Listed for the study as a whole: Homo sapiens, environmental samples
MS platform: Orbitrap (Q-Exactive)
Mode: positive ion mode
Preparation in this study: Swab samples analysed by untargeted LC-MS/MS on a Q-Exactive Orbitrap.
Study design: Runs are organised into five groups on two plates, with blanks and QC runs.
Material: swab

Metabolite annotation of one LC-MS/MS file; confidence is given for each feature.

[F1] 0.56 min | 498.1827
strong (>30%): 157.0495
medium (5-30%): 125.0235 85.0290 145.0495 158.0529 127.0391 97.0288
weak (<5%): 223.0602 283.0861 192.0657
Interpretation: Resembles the [M+NH4]+ spectrum of Orcinol gentiobioside (Cc1cc(O)cc(OC2OC(COC3OC(CO)C(O)C(O)C3O)C(O)C(O)C2O)c1, m/z 466.1919); the precursor differs by +O2. That gives C19H28O14 ([M+NH4]+). The formula is firmer than the structure.
Peaks: m/z 85.0290 C4H5O2+; m/z 97.0288 C5H5O2+; m/z 127.0391 C6H7O3+; m/z 145.0495 C6H9O4+; m/z 157.0495 C7H9O4+; m/z 223.0602 C11H11O5+

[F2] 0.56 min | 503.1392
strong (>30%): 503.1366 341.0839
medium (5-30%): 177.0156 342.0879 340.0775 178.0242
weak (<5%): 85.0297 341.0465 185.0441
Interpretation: C19H28NaO14+; most likely C19H28O14 as [M+Na]+. No structure assigned.
Peaks: m/z 177.0156 C7H6NaO4+; m/z 185.0441 C8H9O5+; m/z 340.0775 C13H17NaO9+•; m/z 341.0839 C13H18NaO9+; m/z 503.1366 precursor
Chance of each structure for C19H28O14 [M+Na]+: COc1cc(O)cc(OC2OC(CO)C(O)C(O)C2O)c1OC1OC(CO)C(O)C(O)C1O (in silico), p=11%; COc1c(OC2OC(CO)C(O)C(O)C2O)ccc(OC2OC(CO)C(O)C(O)C2O)c1O (in silico), p=4%; COc1cc(OC2OC(CO)C(O)C(O)C2O)cc(O)c1OC1OC(CO)C(O)C(O)C1O (in silico), p=4%; none of these, p=81%

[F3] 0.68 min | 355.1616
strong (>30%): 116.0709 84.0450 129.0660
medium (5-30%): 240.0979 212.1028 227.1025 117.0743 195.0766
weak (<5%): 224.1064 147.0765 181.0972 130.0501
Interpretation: C15H23N4O6+; most likely C15H22N4O6 as [M+H]+. No structure assigned.
Peaks: m/z 84.0450 C4H6NO+; m/z 116.0709 C5H10NO2+; m/z 129.0660 C5H9N2O2+; m/z 195.0766 C9H11N2O3+; m/z 212.1028 C9H14N3O3+; m/z 227.1025 C10H15N2O4+; m/z 240.0979 C10H14N3O4+
Chance of each structure for C15H22N4O6 [M+H]+: NC(=O)CCC(NC(=O)C1CCC(=O)N1)C(=O)N1CCCC1C(=O)O (in silico), p=21%; none of these, p=79%

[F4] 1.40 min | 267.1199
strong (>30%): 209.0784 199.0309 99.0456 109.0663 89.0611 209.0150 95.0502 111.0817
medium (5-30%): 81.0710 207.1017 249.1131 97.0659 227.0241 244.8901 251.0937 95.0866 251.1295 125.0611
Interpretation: Unassigned.

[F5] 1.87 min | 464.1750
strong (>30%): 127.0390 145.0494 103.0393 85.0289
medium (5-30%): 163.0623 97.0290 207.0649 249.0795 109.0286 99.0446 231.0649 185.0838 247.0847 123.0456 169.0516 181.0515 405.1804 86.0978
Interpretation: Ion formula C19H30NO12+; adduct and structure open.
Peaks: m/z 85.0289 C4H5O2+; m/z 97.0290 C5H5O2+; m/z 99.0446 C5H7O2+; m/z 103.0393 C4H7O3+; m/z 109.0286 C6H5O2+; m/z 127.0390 C6H7O3+; m/z 145.0494 C6H9O4+; m/z 163.0623 C9H9NO2+•; m/z 185.0838 C12H11NO+•; m/z 207.0649 C11H11O4+; m/z 231.0649 C13H11O4+; m/z 247.0847 C13H13NO4+•; m/z 249.0795 C16H11NO2+•

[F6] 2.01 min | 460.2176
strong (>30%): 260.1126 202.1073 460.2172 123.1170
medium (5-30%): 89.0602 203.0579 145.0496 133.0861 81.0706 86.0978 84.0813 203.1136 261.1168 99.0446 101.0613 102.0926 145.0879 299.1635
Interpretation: Ion formula C21H34NO10+; adduct and structure open. Another ion of the same compound would help confirm this.
Peaks: m/z 81.0706 C6H9+; m/z 84.0813 C5H10N+; m/z 89.0602 C4H9O2+; m/z 99.0446 C5H7O2+; m/z 123.1170 C9H15+; m/z 133.0861 C6H13O3+; m/z 145.0496 C6H9O4+; m/z 202.1073 C9H16NO4+; m/z 203.0579 C11H9NO3+•; m/z 260.1126 C11H18NO6+; m/z 299.1635 C19H23O3+; m/z 460.2172 precursor

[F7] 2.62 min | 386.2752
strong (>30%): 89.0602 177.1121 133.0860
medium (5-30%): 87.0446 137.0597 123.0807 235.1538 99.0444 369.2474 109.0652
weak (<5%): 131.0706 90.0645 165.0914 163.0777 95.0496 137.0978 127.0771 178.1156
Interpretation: C17H40NO8+; most likely C17H36O8 as [M+NH4]+. No structure assigned.
Peaks: m/z 87.0446 C4H7O2+; m/z 89.0602 C4H9O2+; m/z 95.0496 C6H7O+; m/z 99.0444 C5H7O2+; m/z 109.0652 C7H9O+; m/z 123.0807 C8H11O+; m/z 131.0706 C6H11O3+; m/z 133.0860 C6H13O3+; m/z 137.0597 C8H9O2+; m/z 165.0914 C10H13O2+; m/z 177.1121 C8H17O4+; m/z 369.2474 C17H37O8+ (NH3 lost)
Chance of each structure for C17H36O8 [M+NH4]+: CC(O)COC(C)COC(C)COCCOCCOCCOCCO (in silico), p=7%; CC(CO)OCC(C)OCC(C)OCCOCCOCCOCCO (in silico), p=6%; none of these, p=87%

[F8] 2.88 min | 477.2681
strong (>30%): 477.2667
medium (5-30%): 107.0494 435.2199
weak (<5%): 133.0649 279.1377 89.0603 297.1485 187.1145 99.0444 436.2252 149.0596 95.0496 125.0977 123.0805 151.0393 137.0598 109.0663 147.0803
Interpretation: C21H42NaO10+; most likely C21H42O10 as [M+Na]+. No structure assigned. Likely class: Organooxygen compounds. Another ion of the same compound would help confirm this.
Peaks: m/z 89.0603 C4H9O2+; m/z 95.0496 C6H7O+; m/z 99.0444 C5H7O2+; m/z 107.0494 C7H7O+; m/z 123.0805 C8H11O+; m/z 133.0649 C9H9O+; m/z 137.0598 C8H9O2+; m/z 147.0803 C10H11O+; m/z 149.0596 C9H9O2+; m/z 151.0393 C8H7O3+; m/z 435.2199 C18H36NaO10+ (C3H6 lost); m/z 477.2667 precursor

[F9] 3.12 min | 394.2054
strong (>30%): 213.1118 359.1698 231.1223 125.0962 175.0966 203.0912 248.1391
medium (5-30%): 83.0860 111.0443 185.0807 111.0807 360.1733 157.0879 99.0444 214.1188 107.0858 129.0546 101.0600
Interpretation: C17H32NO9+; most likely C17H28O9 as [M+NH4]+. No structure assigned.
Peaks: m/z 83.0860 C6H11+; m/z 99.0444 C5H7O2+; m/z 101.0600 C5H9O2+; m/z 107.0858 C8H11+; m/z 111.0443 C6H7O2+; m/z 111.0807 C7H11O+; m/z 125.0962 C8H13O+; m/z 129.0546 C6H9O3+; m/z 157.0879 C11H11N+•; m/z 175.0966 C8H15O4+; m/z 185.0807 C9H13O4+; m/z 203.0912 C9H15O5+; m/z 213.1118 C11H17O4+; m/z 231.1223 C11H19O5+; m/z 359.1698 C17H27O8+ (H2O + NH3 lost)

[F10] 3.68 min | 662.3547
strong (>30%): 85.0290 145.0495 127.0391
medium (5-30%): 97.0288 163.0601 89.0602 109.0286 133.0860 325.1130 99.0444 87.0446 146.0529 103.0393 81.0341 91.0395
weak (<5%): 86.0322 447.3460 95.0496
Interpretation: C28H56NO16+; most likely C28H52O16 as [M+NH4]+. No structure assigned.
Peaks: m/z 81.0341 C5H5O+; m/z 85.0290 C4H5O2+; m/z 87.0446 C4H7O2+; m/z 89.0602 C4H9O2+; m/z 91.0395 C3H7O3+; m/z 95.0496 C6H7O+; m/z 97.0288 C5H5O2+; m/z 99.0444 C5H7O2+; m/z 103.0393 C4H7O3+; m/z 109.0286 C6H5O2+; m/z 127.0391 C6H7O3+; m/z 133.0860 C6H13O3+; m/z 145.0495 C6H9O4+; m/z 163.0601 C6H11O5+; m/z 325.1130 C12H21O10+

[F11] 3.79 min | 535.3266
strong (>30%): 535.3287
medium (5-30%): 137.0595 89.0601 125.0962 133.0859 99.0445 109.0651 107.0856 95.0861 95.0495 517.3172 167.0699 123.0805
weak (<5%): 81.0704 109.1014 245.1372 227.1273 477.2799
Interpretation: The ion is best explained as C30H47O8+.
Peaks: m/z 81.0704 C6H9+; m/z 95.0495 C6H7O+; m/z 95.0861 C7H11+; m/z 99.0445 C5H7O2+; m/z 107.0856 C8H11+; m/z 109.0651 C7H9O+; m/z 109.1014 C8H13+; m/z 123.0805 C8H11O+; m/z 125.0962 C8H13O+; m/z 137.0595 C8H9O2+; m/z 167.0699 C9H11O3+; m/z 227.1273 C12H19O4+; m/z 517.3172 C30H45O7+ (H2O lost); m/z 535.3287 precursor

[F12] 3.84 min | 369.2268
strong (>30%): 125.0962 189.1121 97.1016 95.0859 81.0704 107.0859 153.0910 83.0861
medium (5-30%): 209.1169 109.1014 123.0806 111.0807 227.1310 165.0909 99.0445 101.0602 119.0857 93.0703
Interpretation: Not annotated.

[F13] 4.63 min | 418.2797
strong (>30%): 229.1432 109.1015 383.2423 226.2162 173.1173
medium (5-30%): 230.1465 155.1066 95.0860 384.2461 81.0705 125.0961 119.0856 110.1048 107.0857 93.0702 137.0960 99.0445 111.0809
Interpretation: Ion formula C21H40NO7+; adduct and structure open.
Peaks: m/z 81.0705 C6H9+; m/z 93.0702 C7H9+; m/z 95.0860 C7H11+; m/z 99.0445 C5H7O2+; m/z 107.0857 C8H11+; m/z 109.1015 C8H13+; m/z 111.0809 C7H11O+; m/z 119.0856 C9H11+; m/z 125.0961 C8H13O+; m/z 137.0960 C9H13O+; m/z 155.1066 C9H15O2+; m/z 173.1173 C9H17O3+; m/z 226.2162 C14H28NO+; m/z 229.1432 C12H21O4+; m/z 383.2423 C21H35O6+ (H2O + NH3 lost)

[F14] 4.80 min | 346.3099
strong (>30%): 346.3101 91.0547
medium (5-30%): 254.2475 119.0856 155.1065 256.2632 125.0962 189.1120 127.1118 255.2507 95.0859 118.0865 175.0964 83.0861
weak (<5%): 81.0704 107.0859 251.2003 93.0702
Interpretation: Ion formula C23H40NO+; adduct and structure open.
Peaks: m/z 81.0704 C6H9+; m/z 83.0861 C6H11+; m/z 91.0547 C7H7+; m/z 93.0702 C7H9+; m/z 95.0859 C7H11+; m/z 107.0859 C8H11+; m/z 119.0856 C9H11+; m/z 125.0962 C8H13O+; m/z 127.1118 C8H15O+; m/z 254.2475 C16H32NO+ (C7H8 lost); m/z 256.2632 C16H34NO+ (C7H6 lost); m/z 346.3101 precursor

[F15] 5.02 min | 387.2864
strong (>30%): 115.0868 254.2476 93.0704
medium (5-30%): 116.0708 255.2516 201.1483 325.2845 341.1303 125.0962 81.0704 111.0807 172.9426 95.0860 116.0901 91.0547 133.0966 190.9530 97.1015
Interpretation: C20H39N2O5+; most likely C20H38N2O5 as [M+H]+. No structure assigned.
Peaks: m/z 81.0704 C6H9+; m/z 91.0547 C7H7+; m/z 93.0704 C7H9+; m/z 95.0860 C7H11+; m/z 97.1015 C7H13+; m/z 111.0807 C7H11O+; m/z 115.0868 C5H11N2O+; m/z 116.0708 C5H10NO2+; m/z 125.0962 C8H13O+; m/z 133.0966 C5H13N2O2+; m/z 201.1483 C11H21O3+; m/z 254.2476 C16H32NO+; m/z 325.2845 C19H37N2O2+ (CH2O3 lost)
Chance of each structure for C20H38N2O5 [M+H]+: NCCCC(NC(=O)CCCCCCCCCCCCCC(=O)O)C(=O)O (in silico), p=10%; 2-(16-aminohexadecanoylamino)butanedioic acid, NCCCCCCCCCCCCCCCC(=O)NC(CC(=O)O)C(=O)O, p=6%; none of these, p=84%

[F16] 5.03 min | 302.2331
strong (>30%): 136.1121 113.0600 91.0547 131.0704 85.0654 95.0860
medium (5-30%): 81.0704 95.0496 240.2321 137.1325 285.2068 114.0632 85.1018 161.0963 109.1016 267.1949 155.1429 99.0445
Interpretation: Ion formula C16H32NO4+; adduct and structure open.
Peaks: m/z 81.0704 C6H9+; m/z 85.0654 C5H9O+; m/z 85.1018 C6H13+; m/z 91.0547 C7H7+; m/z 95.0496 C6H7O+; m/z 95.0860 C7H11+; m/z 99.0445 C5H7O2+; m/z 109.1016 C8H13+; m/z 113.0600 C6H9O2+; m/z 131.0704 C6H11O3+; m/z 137.1325 C10H17+; m/z 155.1429 C10H19O+; m/z 161.0963 C11H13O+; m/z 240.2321 C15H30NO+ (CH2O3 lost); m/z 267.1949 C16H27O3+ (H2O + NH3 lost); m/z 285.2068 C16H29O4+ (NH3 lost)

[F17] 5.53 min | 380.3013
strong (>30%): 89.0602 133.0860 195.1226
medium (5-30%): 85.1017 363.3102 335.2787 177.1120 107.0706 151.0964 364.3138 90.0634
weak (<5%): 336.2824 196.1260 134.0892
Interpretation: C19H42NO6+; most likely C19H38O6 as [M+NH4]+. No structure assigned. Likely class: Carboxylic acids and derivatives.
Peaks: m/z 85.1017 C6H13+; m/z 89.0602 C4H9O2+; m/z 107.0706 C4H11O3+; m/z 133.0860 C6H13O3+; m/z 151.0964 C6H15O4+; m/z 177.1120 C8H17O4+; m/z 195.1226 C8H19O5+; m/z 335.2787 C18H39O5+ (CH3NO lost)
Chance of each structure for C19H38O6 [M+NH4]+: CCCCCCCCCCOCCOCCOCCOCCOC=O (in silico), p=18%; none of these, p=82%

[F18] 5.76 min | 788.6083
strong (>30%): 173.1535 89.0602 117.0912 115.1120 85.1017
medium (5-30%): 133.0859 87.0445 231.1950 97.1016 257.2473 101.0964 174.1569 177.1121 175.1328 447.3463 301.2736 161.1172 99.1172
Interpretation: C40H86NO13+; most likely C40H82O13 as [M+NH4]+. No structure assigned.
Peaks: m/z 85.1017 C6H13+; m/z 87.0445 C4H7O2+; m/z 89.0602 C4H9O2+; m/z 97.1016 C7H13+; m/z 99.1172 C7H15+; m/z 101.0964 C6H13O+; m/z 115.1120 C7H15O+; m/z 117.0912 C6H13O2+; m/z 133.0859 C6H13O3+; m/z 161.1172 C8H17O3+; m/z 173.1535 C10H21O2+; m/z 175.1328 C9H19O3+; m/z 177.1121 C8H17O4+; m/z 231.1950 C13H27O3+; m/z 257.2473 C16H33O2+; m/z 301.2736 C18H37O3+

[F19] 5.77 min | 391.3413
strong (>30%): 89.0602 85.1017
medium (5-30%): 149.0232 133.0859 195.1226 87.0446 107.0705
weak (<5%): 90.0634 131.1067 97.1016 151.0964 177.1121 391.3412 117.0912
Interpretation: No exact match. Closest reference: 3,6,9,12-Tetraoxatetracosan-1-ol, CCCCCCCCCCCCOCCOCCOCCOCCO ([M+H]+ 363.3105), shifted by +28.0313 (+C2H4). Ion C22H47O5+, neutral C22H46O5. Treat the relationship as a lead only.
Peaks: m/z 85.1017 C6H13+; m/z 87.0446 C4H7O2+; m/z 97.1016 C7H13+; m/z 107.0705 C4H11O3+; m/z 117.0912 C6H13O2+; m/z 151.0964 C6H15O4+; m/z 195.1226 C8H19O5+; m/z 391.3412 precursor

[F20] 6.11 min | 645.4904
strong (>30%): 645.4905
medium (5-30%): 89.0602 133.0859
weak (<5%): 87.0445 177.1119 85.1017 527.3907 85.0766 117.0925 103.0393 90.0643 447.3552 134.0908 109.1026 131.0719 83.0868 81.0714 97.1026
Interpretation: C34H70NaO9+; most likely C34H70O9 as [M+Na]+. No structure assigned. Likely class: Organooxygen compounds. Another ion of the same compound would help confirm this.
Peaks: m/z 85.1017 C6H13+; m/z 87.0445 C4H7O2+; m/z 103.0393 C4H7O3+; m/z 527.3907 C28H56NaO7+; m/z 645.4905 precursor
